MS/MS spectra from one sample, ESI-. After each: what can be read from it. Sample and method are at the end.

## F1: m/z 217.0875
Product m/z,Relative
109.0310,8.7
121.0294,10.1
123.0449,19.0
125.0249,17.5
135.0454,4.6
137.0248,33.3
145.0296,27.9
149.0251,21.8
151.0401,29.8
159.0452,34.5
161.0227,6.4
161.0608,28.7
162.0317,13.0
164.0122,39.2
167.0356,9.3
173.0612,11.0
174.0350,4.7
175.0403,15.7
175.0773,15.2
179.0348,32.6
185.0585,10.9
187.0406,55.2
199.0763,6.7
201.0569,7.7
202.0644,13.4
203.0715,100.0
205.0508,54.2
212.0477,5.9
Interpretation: The ion is C13H13O3-. Confidence 1.00.

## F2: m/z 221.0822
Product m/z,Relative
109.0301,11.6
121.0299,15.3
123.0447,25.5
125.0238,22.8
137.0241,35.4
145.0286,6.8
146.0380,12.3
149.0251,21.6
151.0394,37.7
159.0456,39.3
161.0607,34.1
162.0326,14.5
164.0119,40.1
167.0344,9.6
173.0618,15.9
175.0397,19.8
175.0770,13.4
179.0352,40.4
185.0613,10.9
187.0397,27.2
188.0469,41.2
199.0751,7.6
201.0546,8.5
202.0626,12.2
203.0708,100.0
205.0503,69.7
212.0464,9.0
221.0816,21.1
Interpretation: The ion is C12H13O4-. Confidence 1.00.

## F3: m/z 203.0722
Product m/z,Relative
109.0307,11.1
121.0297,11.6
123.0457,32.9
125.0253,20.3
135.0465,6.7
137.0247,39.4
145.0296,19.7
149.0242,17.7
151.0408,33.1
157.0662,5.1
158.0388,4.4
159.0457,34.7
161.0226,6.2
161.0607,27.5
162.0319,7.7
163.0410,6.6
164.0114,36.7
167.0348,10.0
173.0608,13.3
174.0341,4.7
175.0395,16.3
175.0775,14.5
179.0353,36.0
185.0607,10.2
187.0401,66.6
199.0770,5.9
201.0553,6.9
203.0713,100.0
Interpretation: The ion is C12H11O3-. Confidence 0.99.

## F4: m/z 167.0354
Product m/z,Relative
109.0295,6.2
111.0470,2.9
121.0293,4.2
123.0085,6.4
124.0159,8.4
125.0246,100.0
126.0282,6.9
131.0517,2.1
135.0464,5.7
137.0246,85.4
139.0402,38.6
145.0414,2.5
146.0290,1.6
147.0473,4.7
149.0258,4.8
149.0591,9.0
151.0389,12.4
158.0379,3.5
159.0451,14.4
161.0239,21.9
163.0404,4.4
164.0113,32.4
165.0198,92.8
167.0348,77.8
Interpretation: Likely formula C8H8O4 ([M-H]-, ion C8H7O4-). Confidence 0.95.

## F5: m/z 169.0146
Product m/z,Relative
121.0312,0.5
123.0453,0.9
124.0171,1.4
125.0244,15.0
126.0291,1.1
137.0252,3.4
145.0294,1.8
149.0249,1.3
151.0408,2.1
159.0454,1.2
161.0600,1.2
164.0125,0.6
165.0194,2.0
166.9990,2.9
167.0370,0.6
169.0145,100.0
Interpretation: Likely formula C7H6O5 ([M-H]-, ion C7H5O5-). Likely class: Benzene and substituted derivatives. Confidence 0.99.
Candidates for C7H6O5 [M-H]-, with the chance of each: Gallic acid, O=C(O)c1cc(O)c(O)c(O)c1 (30%) | 2,3,4-Trihydroxybenzoic acid, O=C(O)c1ccc(O)c(O)c1O (4%) | not listed (66%)

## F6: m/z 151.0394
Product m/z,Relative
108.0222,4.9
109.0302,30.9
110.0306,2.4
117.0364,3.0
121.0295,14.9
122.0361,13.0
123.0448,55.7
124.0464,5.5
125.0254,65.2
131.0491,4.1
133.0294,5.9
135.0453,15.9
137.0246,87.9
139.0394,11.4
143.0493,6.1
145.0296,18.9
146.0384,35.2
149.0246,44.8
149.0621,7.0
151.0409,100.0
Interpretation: Tentative composition C8H7O3-. Confidence 0.80.
Candidates for C8H8O3 [M-H]-, with the chance of each: 2,3-dihydro-1-benzofuran-3,4-diol, Oc1cccc2c1C(O)CO2 (5%) | 3,4-Dihydroxyphenylacetaldehyde, O=CCc1ccc(O)c(O)c1 (5%) | not listed (90%)

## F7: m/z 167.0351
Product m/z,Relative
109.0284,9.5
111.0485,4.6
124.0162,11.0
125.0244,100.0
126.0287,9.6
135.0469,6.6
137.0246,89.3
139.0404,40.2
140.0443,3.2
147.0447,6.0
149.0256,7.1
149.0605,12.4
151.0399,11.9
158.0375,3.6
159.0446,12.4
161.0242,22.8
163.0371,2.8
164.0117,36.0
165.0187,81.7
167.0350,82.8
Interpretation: Likely formula C8H8O4 ([M-H]-, ion C8H7O4-). Confidence 0.95.

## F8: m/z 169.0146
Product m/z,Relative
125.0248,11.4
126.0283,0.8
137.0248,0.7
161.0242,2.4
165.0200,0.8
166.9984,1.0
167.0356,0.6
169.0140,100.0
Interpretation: Likely formula C7H6O5 ([M-H]-, ion C7H5O5-). Confidence 0.97.
Candidates for C7H6O5 [M-H]-, with the chance of each: Gallic acid, O=C(O)c1cc(O)c(O)c(O)c1 (30%) | 2,3,4-Trihydroxybenzoic acid, O=C(O)c1ccc(O)c(O)c1O (4%) | not listed (66%)

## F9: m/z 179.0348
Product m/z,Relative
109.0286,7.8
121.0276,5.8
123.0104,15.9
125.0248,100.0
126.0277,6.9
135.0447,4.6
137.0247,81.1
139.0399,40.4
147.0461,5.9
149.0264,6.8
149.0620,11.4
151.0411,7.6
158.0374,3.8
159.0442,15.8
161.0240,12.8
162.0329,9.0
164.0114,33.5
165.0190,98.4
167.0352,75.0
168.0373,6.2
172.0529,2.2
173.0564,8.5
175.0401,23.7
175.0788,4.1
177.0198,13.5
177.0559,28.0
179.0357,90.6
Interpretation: Likely formula C9H8O4 ([M-H]-, ion C9H7O4-). Confidence 0.84.

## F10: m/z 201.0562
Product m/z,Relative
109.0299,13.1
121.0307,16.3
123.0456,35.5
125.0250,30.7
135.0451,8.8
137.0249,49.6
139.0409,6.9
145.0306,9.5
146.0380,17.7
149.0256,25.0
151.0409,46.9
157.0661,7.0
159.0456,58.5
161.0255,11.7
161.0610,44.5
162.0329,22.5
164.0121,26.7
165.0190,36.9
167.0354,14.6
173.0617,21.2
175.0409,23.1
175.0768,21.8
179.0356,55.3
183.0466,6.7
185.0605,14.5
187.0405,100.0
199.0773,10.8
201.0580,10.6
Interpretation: The ion is C12H9O3-. Confidence 0.98.

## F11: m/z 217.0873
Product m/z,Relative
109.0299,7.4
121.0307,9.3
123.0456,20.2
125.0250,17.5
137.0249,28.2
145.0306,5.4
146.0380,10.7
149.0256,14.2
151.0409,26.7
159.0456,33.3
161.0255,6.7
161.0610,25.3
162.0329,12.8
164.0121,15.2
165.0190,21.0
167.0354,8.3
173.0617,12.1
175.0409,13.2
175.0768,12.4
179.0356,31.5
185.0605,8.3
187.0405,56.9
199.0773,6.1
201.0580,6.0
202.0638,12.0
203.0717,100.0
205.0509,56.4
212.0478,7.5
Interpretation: The ion is C13H13O3-. Confidence 1.00.

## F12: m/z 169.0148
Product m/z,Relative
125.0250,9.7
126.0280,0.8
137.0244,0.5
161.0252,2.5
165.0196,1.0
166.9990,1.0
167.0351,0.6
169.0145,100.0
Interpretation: Likely formula C7H6O5 ([M-H]-, ion C7H5O5-). Confidence 0.99.
Candidates for C7H6O5 [M-H]-, with the chance of each: Gallic acid, O=C(O)c1cc(O)c(O)c(O)c1 (34%) | Phloroglucinol carboxylic acid, O=C(O)c1c(O)cc(O)cc1O (8%) | 5-hydroxy-2-methyl-4-oxopyran-3-carboxylic acid, Cc1occ(O)c(=O)c1C(=O)O (4%) | not listed (54%)
